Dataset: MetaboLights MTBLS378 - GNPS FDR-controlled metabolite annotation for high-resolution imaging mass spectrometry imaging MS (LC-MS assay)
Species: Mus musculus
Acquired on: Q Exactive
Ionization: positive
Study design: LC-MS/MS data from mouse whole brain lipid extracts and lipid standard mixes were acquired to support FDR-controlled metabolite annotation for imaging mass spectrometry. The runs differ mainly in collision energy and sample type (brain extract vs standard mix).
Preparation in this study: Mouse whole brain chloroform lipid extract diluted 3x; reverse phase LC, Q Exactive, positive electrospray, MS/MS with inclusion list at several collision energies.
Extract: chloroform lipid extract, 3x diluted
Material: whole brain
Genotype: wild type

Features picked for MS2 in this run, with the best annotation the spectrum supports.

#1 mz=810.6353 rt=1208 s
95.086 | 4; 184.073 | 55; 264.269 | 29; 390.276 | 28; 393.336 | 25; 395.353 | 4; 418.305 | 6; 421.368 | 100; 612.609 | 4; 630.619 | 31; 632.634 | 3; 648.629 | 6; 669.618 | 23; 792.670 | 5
Ion formula C47H89NO7P+; adduct and structure open. Likely class: Glycerophospholipids.
Peaks:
  264.269 = C18H34N+
  390.276 = C20H41NO4P+
  393.336 = C25H45O3+
  421.368 = C27H49O3+
  630.619 = C42H80NO2+
  648.629 = C42H82NO3+
  669.618 = C45H81O3+

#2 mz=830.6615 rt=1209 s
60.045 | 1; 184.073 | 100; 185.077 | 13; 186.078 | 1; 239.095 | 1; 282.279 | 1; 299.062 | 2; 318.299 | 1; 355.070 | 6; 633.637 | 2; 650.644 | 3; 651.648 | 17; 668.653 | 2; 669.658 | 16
Lipid: PC 39:1 (C47H92NO8P, [M+H]+). Sum composition; the individual chains are not resolved.

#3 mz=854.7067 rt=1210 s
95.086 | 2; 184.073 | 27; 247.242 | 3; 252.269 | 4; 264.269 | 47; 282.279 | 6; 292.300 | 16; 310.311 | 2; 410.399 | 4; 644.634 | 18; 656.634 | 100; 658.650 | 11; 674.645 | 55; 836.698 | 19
Ion C50H96NO9+, likely [M+H]+ of C50H95NO9; structure open. Likely class: Sphingolipids.
Peaks:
  264.269 = C18H34N+
  282.279 = C18H36NO+
  292.300 = C20H38N+
  410.399 = C26H52NO2+
  644.634 = C43H82NO2+
  656.634 = C44H82NO2+
  658.650 = C44H84NO2+
  674.645 = C44H84NO3+
  836.698 = C50H94NO8+

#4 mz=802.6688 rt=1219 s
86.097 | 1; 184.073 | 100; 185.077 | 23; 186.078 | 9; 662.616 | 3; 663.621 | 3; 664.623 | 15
[M+H]+ of PC O-38:1, C46H92NO7P (rule-based lipid annotation). Only the total of carbons and double bonds is known.
Peaks:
  664.623 = C42H82NO4+

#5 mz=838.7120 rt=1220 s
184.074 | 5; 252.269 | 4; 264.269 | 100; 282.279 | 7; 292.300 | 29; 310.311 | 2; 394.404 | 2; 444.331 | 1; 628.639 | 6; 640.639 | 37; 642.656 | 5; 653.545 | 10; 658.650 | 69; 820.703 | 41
Level 3: HexCer 18:1;O2/26:1 | C50H95NO8 | [M+H]+.
Peaks:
  252.269 = C17H34N+
  264.269 = C18H34N+
  282.279 = C18H36NO+
  292.300 = C20H38N+
  628.639 = C43H82NO+
  640.639 = C44H82NO+
  642.656 = C44H84NO+
  658.650 = C44H84NO2+
  820.703 = C50H94NO7+

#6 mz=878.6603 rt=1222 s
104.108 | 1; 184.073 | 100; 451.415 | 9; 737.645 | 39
Ion formula C51H93NO8P+; adduct and structure open.
Peaks:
  451.415 = C29H55O3+
  737.645 = C49H85O4+

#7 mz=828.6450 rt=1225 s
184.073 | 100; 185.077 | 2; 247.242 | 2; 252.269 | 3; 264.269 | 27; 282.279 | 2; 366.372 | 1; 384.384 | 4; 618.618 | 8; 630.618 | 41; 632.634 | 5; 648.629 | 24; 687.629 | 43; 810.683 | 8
Ion formula C47H91NO8P+; adduct and structure open. Likely class: Glycerophospholipids.
Peaks:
  264.269 = C18H34N+
  618.618 = C41H80NO2+
  630.618 = C42H80NO2+
  632.634 = C42H82NO2+
  648.629 = C42H82NO3+
  687.629 = C45H83O4+

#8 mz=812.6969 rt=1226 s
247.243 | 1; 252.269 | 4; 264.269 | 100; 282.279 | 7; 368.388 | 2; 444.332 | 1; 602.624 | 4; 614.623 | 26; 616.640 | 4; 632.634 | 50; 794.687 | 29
Fragments are those of a hexosylceramide. Mass fits HexCer 18:1;O2/24:0, C48H93NO8, as [M+H]+.
Peaks:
  264.269 = C18H34N+
  282.279 = C18H36NO+
  614.623 = C42H80NO+
  632.634 = C42H82NO2+
  794.687 = C48H92NO7+

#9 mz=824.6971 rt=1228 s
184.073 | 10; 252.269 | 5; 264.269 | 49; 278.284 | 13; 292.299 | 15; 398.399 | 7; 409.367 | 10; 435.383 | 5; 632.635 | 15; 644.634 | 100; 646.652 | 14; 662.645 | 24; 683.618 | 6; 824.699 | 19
HexCer 43:2;O2, C49H93NO8, [M+H]+; hexosylceramide by its class-specific fragments. Sum composition; the individual chains are not resolved.
Peaks:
  252.269 = C17H34N+
  264.269 = C18H34N+
  278.284 = C19H36N+
  292.299 = C20H38N+
  398.399 = C25H52NO2+
  409.367 = C26H49O3+
  435.383 = C28H51O3+
  632.635 = C42H82NO2+
  644.634 = C43H82NO2+
  662.645 = C43H84NO3+
  683.618 = C42H83O6+
  824.699 = precursor

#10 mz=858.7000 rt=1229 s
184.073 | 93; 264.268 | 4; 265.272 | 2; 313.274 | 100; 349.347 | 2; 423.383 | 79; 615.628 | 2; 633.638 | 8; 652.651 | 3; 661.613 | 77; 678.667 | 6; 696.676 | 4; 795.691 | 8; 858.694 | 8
Level 3: MGDG 16:0_24:1 | C49H92O10 | [M+NH4]+. Double-bond positions are not determined.
Peaks:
  313.274 = C19H37O3+
  423.383 = C27H51O3+
  661.613 = C43H81O4+
  858.694 = precursor

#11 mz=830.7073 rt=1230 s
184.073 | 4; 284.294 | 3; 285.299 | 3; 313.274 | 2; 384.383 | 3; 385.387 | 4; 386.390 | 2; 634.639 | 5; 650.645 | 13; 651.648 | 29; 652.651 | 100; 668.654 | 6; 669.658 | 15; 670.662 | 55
Ion C48H96NO9+, likely [M+H]+ of C48H95NO9; structure open. Likely class: Sphingolipids.
Peaks:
  650.645 = C42H84NO3+
  652.651 = C46H84O+•
  668.654 = C42H86NO4+
  670.662 = C46H86O2+•

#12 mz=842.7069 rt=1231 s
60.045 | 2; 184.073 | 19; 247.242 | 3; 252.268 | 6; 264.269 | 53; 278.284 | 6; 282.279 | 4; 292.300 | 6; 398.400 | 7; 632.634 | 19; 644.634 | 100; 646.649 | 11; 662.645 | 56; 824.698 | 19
[M+H]+ of HexCer 43:1;O3, C49H95NO9.
Peaks:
  252.268 = C17H34N+
  264.269 = C18H34N+
  278.284 = C19H36N+
  282.279 = C18H36NO+
  292.300 = C20H38N+
  398.400 = C25H52NO2+
  632.634 = C42H82NO2+
  644.634 = C43H82NO2+
  646.649 = C43H84NO2+
  662.645 = C43H84NO3+
  824.698 = C49H94NO8+

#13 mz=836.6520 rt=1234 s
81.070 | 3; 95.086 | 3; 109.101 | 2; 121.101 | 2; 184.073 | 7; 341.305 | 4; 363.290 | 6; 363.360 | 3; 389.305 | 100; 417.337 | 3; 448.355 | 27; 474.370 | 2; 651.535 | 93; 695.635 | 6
Ion formula C49H91NO7P+; adduct and structure open. Likely class: Glycerophospholipids.
Peaks:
  363.290 = C23H39O3+
  389.305 = C25H41O3+
  448.355 = C24H51NO4P+
  651.535 = C39H74NO4P+•
  695.635 = C47H83O3+

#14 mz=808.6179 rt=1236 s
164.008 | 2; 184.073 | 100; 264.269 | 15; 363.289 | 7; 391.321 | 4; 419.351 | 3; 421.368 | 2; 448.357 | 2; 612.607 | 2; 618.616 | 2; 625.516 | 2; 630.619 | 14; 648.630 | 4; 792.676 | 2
Formula only (level 4): ion C47H87NO7P+; adduct uncertain.
Peaks:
  264.269 = C18H34N+
  363.289 = C23H39O3+
  630.619 = C42H80NO2+

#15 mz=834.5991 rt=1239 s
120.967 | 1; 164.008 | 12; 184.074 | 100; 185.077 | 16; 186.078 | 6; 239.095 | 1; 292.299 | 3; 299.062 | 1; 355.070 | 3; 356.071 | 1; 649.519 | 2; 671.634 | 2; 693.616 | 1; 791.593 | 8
PC 40:6, C48H84NO8P, [M+H]+; phosphatidylcholine by its class-specific fragments.
Peaks:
  791.593 = C47H84O7P+

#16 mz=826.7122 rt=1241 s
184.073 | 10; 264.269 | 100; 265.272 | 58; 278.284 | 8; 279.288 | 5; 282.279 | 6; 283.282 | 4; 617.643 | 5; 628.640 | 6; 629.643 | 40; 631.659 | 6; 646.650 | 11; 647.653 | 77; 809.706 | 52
Fragments are those of a hexosylceramide. Mass fits HexCer 18:1;O2/25:0, C49H95NO8, as [M+H]+.
Peaks:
  264.269 = C18H34N+
  278.284 = C19H36N+
  282.279 = C18H36NO+
  628.640 = C43H82NO+
  646.650 = C43H84NO2+

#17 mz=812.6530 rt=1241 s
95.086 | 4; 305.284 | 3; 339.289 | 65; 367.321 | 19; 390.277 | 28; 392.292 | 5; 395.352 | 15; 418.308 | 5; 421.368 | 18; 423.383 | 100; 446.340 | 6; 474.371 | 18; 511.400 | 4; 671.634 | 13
Ion C47H91NO7P+, likely [M+H]+ of C47H90NO7P; structure open. Likely class: Glycerophospholipids.
Peaks:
  95.086 = C7H11+
  339.289 = C21H39O3+
  367.321 = C23H43O3+
  390.277 = C20H41NO4P+
  392.292 = C20H43NO4P+
  395.352 = C25H47O3+
  418.308 = C22H45NO4P+
  421.368 = C27H49O3+
  423.383 = C27H51O3+
  446.340 = C31H44NO+
  474.371 = C26H53NO4P+
  671.634 = C45H83O3+

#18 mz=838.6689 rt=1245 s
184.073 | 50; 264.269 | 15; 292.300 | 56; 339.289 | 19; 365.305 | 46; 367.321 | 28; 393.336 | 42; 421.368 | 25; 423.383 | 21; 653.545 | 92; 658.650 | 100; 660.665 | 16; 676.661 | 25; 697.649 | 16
Precursor ion composition C49H93NO7P+; no structure assigned.
Peaks:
  264.269 = C18H34N+
  292.300 = C20H38N+
  339.289 = C21H39O3+
  365.305 = C23H41O3+
  367.321 = C23H43O3+
  393.336 = C25H45O3+
  421.368 = C27H49O3+
  423.383 = C27H51O3+
  653.545 = C36H78O7P+
  658.650 = C44H84NO2+
  660.665 = C44H86NO2+
  676.661 = C44H86NO3+
  697.649 = C47H85O3+

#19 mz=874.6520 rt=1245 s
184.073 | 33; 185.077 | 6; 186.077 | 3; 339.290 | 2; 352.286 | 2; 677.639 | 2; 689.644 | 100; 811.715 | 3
Fragments are those of a phosphatidylserine. Mass fits PS 42:1, C48H92NO10P, as [M+H]+.
Peaks:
  689.644 = C45H85O4+

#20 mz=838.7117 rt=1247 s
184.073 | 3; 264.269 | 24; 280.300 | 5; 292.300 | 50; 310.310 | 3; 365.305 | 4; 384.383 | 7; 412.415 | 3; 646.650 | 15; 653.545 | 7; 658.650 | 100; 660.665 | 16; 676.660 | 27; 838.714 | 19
Ion formula C50H96NO8+; adduct and structure open.
Peaks:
  264.269 = C18H34N+
  280.300 = C19H38N+
  292.300 = C20H38N+
  384.383 = C24H50NO2+
  646.650 = C43H84NO2+
  658.650 = C44H84NO2+
  660.665 = C44H86NO2+
  676.660 = C44H86NO3+
  838.714 = precursor

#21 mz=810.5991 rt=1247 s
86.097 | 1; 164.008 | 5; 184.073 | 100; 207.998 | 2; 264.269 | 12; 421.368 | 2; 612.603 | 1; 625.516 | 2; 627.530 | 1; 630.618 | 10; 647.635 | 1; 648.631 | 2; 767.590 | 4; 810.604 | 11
Fragments are those of a phosphatidylcholine. Mass fits PC 38:4, C46H84NO8P, as [M+H]+.
Peaks:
  264.269 = C18H34N+
  630.618 = C42H80NO2+
  810.604 = precursor

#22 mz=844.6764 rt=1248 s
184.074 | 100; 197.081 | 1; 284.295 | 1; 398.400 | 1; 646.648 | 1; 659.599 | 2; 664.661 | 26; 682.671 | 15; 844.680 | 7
PC 40:1, C48H94NO8P, [M+H]+; phosphatidylcholine by its class-specific fragments.
Peaks:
  664.661 = C43H86NO3+
  682.671 = C43H88NO4+
  844.680 = precursor

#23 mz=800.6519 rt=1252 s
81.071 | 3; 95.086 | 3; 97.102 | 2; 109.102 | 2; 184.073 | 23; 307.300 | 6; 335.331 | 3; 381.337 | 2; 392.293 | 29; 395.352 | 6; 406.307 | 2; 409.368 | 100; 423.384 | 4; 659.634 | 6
Ion formula C46H91NO7P+; adduct and structure open.
Peaks:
  307.300 = C21H39O+
  392.293 = C20H43NO4P+
  395.352 = C25H47O3+
  409.368 = C26H49O3+
  659.634 = C44H83O3+

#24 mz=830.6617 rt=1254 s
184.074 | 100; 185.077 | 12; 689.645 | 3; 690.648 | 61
[M+H]+ of PE 42:1, C47H92NO8P.

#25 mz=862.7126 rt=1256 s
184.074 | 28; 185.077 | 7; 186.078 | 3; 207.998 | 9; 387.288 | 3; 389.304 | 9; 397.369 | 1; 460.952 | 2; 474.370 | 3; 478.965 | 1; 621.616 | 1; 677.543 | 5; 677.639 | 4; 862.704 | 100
Unknown.

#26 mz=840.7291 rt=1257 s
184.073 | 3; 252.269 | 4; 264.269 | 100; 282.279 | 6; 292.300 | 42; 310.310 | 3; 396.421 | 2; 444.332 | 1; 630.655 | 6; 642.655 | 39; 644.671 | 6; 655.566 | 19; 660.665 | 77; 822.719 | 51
Fragments are those of a hexosylceramide. Mass fits HexCer 44:1;O2, C50H97NO8, as [M+H]+.
Peaks:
  264.269 = C18H34N+
  282.279 = C18H36NO+
  292.300 = C20H38N+
  630.655 = C43H84NO+
  642.655 = C44H84NO+
  644.671 = C44H86NO+
  660.665 = C44H86NO2+
  822.719 = C50H96NO7+

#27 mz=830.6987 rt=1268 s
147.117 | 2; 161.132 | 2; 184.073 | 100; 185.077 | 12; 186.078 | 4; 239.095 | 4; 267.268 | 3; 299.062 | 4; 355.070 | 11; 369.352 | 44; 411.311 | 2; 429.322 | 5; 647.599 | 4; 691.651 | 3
Lipid: PC O-40:1 (C48H96NO7P, [M+H]+). Sum composition; the individual chains are not resolved.
Peaks:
  369.352 = C27H45+

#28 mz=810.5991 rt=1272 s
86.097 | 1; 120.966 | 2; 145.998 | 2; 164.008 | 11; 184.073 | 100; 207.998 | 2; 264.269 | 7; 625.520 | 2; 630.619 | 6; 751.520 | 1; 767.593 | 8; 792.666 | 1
Lipid: PC 38:4 (C46H84NO8P, [M+H]+).
Peaks:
  264.269 = C18H34N+
  630.619 = C42H80NO2+
  767.593 = C45H84O7P+

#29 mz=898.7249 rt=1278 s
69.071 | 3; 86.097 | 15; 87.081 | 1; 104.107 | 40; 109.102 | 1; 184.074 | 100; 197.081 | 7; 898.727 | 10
Level 3: PC 44:2 | C52H100NO8P | [M+H]+. Only the total of carbons and double bonds is known.
Peaks:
  86.097 = C5H12N+
  104.107 = C5H14NO+
  197.081 = C10H13O4+
  898.727 = precursor

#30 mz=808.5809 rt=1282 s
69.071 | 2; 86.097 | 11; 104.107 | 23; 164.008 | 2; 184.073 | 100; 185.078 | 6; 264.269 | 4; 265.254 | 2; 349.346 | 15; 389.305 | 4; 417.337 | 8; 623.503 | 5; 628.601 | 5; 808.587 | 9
Ion formula C44H84NNaO8P+; adduct and structure open. Likely class: Glycerophospholipids. This ion alone may not settle the call.
Peaks:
  86.097 = C5H12N+
  104.107 = C5H14NO+
  349.346 = C24H45O+
  389.305 = C25H41O3+
  623.503 = C41H67O4+
  808.587 = precursor
